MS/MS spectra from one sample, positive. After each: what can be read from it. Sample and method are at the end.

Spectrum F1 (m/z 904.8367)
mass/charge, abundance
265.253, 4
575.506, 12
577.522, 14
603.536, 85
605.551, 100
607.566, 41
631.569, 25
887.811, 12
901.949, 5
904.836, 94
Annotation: Level 3: TG 54:2 | C57H106O6 | [M+NH4]+. Eluted at 10.8 min.
Peak formulas, by exact mass: 904.836 precursor; 887.811 C57H107O6+; 631.569 C41H75O4+; 607.566 C39H75O4+; 605.551 C39H73O4+; 603.536 C39H71O4+; 577.522 C37H69O4+; 575.506 C37H67O4+; 265.253 C18H33O+

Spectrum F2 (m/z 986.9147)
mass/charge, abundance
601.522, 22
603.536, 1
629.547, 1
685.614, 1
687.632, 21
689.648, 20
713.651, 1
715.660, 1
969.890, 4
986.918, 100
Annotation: [M+NH4]+ of TG 60:3, C63H116O6 (rule-based lipid annotation). Eluted at 11.3 min.
Peak formulas, by exact mass: 986.918 precursor; 969.890 C63H117O6+; 689.648 C45H85O4+; 687.632 C45H83O4+; 601.522 C39H69O4+

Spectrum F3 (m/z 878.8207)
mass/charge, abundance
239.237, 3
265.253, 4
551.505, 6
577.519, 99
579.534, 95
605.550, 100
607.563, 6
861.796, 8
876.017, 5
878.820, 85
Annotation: [M+NH4]+ of TG 52:1, C55H104O6 (rule-based lipid annotation). Eluted at 10.8 min.
Peak formulas, by exact mass: 878.820 precursor; 607.563 C39H75O4+; 605.550 C39H73O4+; 579.534 C37H71O4+; 577.519 C37H69O4+; 551.505 C35H67O4+; 265.253 C18H33O+

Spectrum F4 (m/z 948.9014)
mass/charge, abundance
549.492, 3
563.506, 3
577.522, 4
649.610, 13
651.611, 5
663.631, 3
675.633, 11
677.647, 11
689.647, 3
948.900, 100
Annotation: [M+NH4]+ of TG 57:1, C60H114O6 (rule-based lipid annotation). Eluted at 11.4 min.
Peak formulas, by exact mass: 948.900 precursor; 689.647 C45H85O4+; 677.647 C44H85O4+; 663.631 C43H83O4+; 649.610 C42H81O4+; 577.522 C37H69O4+; 563.506 C36H67O4+

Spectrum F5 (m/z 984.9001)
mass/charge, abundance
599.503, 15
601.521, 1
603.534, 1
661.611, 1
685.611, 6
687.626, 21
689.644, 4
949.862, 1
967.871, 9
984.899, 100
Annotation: Lipid: TG 60:4 (C63H114O6, [M+NH4]+). Eluted at 11.1 min.
Peak formulas, by exact mass: 984.899 precursor; 967.871 C63H115O6+; 689.644 C45H85O4+; 687.626 C45H83O4+; 685.611 C45H81O4+; 661.611 C43H81O4+; 601.521 C39H69O4+; 599.503 C39H67O4+

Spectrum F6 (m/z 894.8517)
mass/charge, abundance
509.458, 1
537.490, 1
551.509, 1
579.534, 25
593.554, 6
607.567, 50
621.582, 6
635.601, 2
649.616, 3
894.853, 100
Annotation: triacylglycerol; TG 53:0; C56H108O6; [M+NH4]+. Eluted at 11.1 min.
Peak formulas, by exact mass: 894.853 precursor; 649.616 C42H81O4+; 621.582 C40H77O4+; 607.567 C39H75O4+; 579.534 C37H71O4+

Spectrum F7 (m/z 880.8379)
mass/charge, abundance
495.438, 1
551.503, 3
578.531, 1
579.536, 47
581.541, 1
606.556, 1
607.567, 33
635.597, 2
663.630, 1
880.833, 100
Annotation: Lipid: TG 52:0 (C55H106O6, [M+NH4]+). Eluted at 11.0 min.
Peak formulas, by exact mass: 880.833 precursor; 635.597 C41H79O4+; 607.567 C39H75O4+; 579.536 C37H71O4+; 551.503 C35H67O4+

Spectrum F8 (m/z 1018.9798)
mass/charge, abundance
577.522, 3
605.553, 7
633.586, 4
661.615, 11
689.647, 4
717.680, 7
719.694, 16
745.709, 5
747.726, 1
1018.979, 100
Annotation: Lipid: TG 62:1 (C65H124O6, [M+NH4]+). Only the total of carbons and double bonds is known. Eluted at 12.1 min.
Peak formulas, by exact mass: 1018.979 precursor; 747.726 C49H95O4+; 745.709 C49H93O4+; 719.694 C47H91O4+; 717.680 C47H89O4+; 689.647 C45H85O4+; 661.615 C43H81O4+; 605.553 C39H73O4+; 577.522 C37H69O4+

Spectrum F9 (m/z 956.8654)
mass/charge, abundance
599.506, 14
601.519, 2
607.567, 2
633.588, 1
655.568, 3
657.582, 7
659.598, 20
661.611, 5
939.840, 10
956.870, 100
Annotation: [M+NH4]+ of TG 58:4, C61H110O6 (rule-based lipid annotation). Eluted at 10.9 min.
Peak formulas, by exact mass: 956.870 precursor; 939.840 C61H111O6+; 661.611 C43H81O4+; 659.598 C43H79O4+; 657.582 C43H77O4+; 655.568 C43H75O4+; 607.567 C39H75O4+; 601.519 C39H69O4+; 599.506 C39H67O4+

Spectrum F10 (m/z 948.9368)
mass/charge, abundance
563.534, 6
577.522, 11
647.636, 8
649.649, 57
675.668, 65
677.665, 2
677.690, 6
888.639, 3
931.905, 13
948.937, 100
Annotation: Ion formula probably C61H122NO5+. Eluted at 12.0 min.
Peak formulas, by exact mass: 948.937 precursor; 931.905 C61H119O5+; 675.668 C45H87O3+; 649.649 C43H85O3+; 647.636 C43H83O3+

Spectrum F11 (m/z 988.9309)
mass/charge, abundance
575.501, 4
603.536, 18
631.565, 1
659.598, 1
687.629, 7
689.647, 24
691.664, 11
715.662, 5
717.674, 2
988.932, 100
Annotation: [M+NH4]+ of TG 60:2, C63H118O6 (rule-based lipid annotation). Eluted at 11.6 min.
Peak formulas, by exact mass: 988.932 precursor; 717.674 C47H89O4+; 715.662 C47H87O4+; 691.664 C45H87O4+; 689.647 C45H85O4+; 687.629 C45H83O4+; 659.598 C43H79O4+; 631.565 C41H75O4+; 603.536 C39H71O4+; 575.501 C37H67O4+

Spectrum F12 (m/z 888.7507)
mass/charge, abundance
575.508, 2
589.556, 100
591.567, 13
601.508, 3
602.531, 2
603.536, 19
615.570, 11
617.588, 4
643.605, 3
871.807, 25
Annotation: Unknown. Eluted at 10.9 min.

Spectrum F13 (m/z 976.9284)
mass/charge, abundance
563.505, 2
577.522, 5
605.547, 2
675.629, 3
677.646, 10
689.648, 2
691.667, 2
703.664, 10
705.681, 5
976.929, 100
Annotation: Level 3: TG 59:1 | C62H118O6 | [M+NH4]+. Eluted at 11.7 min.
Peak formulas, by exact mass: 976.929 precursor; 703.664 C46H87O4+; 689.648 C45H85O4+; 677.646 C44H85O4+; 675.629 C44H83O4+; 605.547 C39H73O4+; 577.522 C37H69O4+; 563.505 C36H67O4+

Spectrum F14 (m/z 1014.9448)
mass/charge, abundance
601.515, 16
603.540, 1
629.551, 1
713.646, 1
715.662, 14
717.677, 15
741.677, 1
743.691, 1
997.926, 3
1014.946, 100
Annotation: [M+NH4]+ of TG 62:3, C65H120O6 (rule-based lipid annotation). Eluted at 11.6 min.
Peak formulas, by exact mass: 1014.946 precursor; 743.691 C49H91O4+; 741.677 C49H89O4+; 717.677 C47H89O4+; 715.662 C47H87O4+; 713.646 C47H85O4+; 629.551 C41H73O4+; 601.515 C39H69O4+

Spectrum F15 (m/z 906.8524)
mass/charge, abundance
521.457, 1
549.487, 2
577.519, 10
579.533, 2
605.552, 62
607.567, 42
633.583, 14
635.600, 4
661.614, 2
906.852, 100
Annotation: Level 3: TG 54:1 | C57H108O6 | [M+NH4]+. Eluted at 11.0 min.
Peak formulas, by exact mass: 906.852 precursor; 635.600 C41H79O4+; 633.583 C41H77O4+; 607.567 C39H75O4+; 605.552 C39H73O4+; 577.519 C37H69O4+

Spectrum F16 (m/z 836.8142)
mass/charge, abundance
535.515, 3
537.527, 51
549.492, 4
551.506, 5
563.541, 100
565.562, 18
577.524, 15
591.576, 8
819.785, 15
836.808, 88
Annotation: TG O-50:1, C53H102O5, [M+NH4]+ (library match). (ether triacylglycerol). Eluted at 11.0 min.
Peak formulas, by exact mass: 836.808 precursor; 563.541 C37H71O3+; 551.506 C35H67O4+

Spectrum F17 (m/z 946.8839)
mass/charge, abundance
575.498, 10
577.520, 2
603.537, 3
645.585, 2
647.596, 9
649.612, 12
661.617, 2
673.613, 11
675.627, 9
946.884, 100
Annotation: Level 3: TG 57:2 | C60H112O6 | [M+NH4]+. Eluted at 11.2 min.
Peak formulas, by exact mass: 946.884 precursor; 675.627 C44H83O4+; 673.613 C44H81O4+; 649.612 C42H81O4+; 647.596 C42H79O4+; 603.537 C39H71O4+; 577.520 C37H69O4+

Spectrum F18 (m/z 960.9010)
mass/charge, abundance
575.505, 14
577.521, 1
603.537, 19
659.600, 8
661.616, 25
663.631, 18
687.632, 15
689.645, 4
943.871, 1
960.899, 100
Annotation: Level 3: TG 58:2 | C61H114O6 | [M+NH4]+. Eluted at 11.3 min.
Peak formulas, by exact mass: 960.899 precursor; 943.871 C61H115O6+; 689.645 C45H85O4+; 687.632 C45H83O4+; 663.631 C43H83O4+; 661.616 C43H81O4+; 659.600 C43H79O4+; 603.537 C39H71O4+; 575.505 C37H67O4+

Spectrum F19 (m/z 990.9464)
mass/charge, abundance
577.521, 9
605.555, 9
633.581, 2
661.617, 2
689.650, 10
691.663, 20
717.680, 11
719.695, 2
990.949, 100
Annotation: triacylglycerol; TG 60:1; C63H120O6; [M+NH4]+. Only the total of carbons and double bonds is known. Eluted at 11.8 min.
Peak formulas, by exact mass: 990.949 precursor; 719.695 C47H91O4+; 691.663 C45H87O4+; 633.581 C41H77O4+; 577.521 C37H69O4+

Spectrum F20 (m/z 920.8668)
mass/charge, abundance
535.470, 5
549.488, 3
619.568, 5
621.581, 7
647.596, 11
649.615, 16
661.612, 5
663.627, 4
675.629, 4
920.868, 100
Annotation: triacylglycerol; TG 55:1; C58H110O6; [M+NH4]+. Eluted at 11.2 min.
Peak formulas, by exact mass: 920.868 precursor; 675.629 C44H83O4+; 663.627 C43H83O4+; 661.612 C43H81O4+; 649.615 C42H81O4+; 647.596 C42H79O4+; 621.581 C40H77O4+; 619.568 C40H75O4+; 549.488 C35H65O4+; 535.470 C34H63O4+

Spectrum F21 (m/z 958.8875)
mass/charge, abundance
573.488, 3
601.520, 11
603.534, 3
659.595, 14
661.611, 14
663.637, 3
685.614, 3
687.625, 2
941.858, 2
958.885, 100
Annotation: triacylglycerol; TG 58:3; C61H112O6; [M+NH4]+. Only the total of carbons and double bonds is known. Eluted at 11.1 min.
Peak formulas, by exact mass: 958.885 precursor; 941.858 C61H113O6+; 687.625 C45H83O4+; 685.614 C45H81O4+; 661.611 C43H81O4+; 659.595 C43H79O4+; 603.534 C39H71O4+; 601.520 C39H69O4+; 573.488 C37H65O4+

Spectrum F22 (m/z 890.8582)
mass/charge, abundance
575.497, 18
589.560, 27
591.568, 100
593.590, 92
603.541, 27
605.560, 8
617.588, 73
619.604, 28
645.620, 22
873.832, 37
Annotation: Ion formula probably C57H112NO5+. Eluted at 11.2 min.
Peak formulas, by exact mass: 645.620 C43H81O3+; 619.604 C41H79O3+; 617.588 C41H77O3+; 593.590 C39H77O3+; 591.568 C39H75O3+

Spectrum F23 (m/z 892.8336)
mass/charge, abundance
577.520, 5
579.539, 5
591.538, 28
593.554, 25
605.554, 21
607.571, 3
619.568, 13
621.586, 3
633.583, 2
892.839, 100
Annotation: Lipid: TG 53:1 (C56H106O6, [M+NH4]+). Sum composition; the individual chains are not resolved. Eluted at 10.9 min.
Peak formulas, by exact mass: 892.839 precursor; 633.583 C41H77O4+; 619.568 C40H75O4+; 593.554 C38H73O4+; 591.538 C38H71O4+; 577.520 C37H69O4+

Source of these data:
Method: reversed-phase LC-MS positive mode QTOF
Run type: pooled QC
Data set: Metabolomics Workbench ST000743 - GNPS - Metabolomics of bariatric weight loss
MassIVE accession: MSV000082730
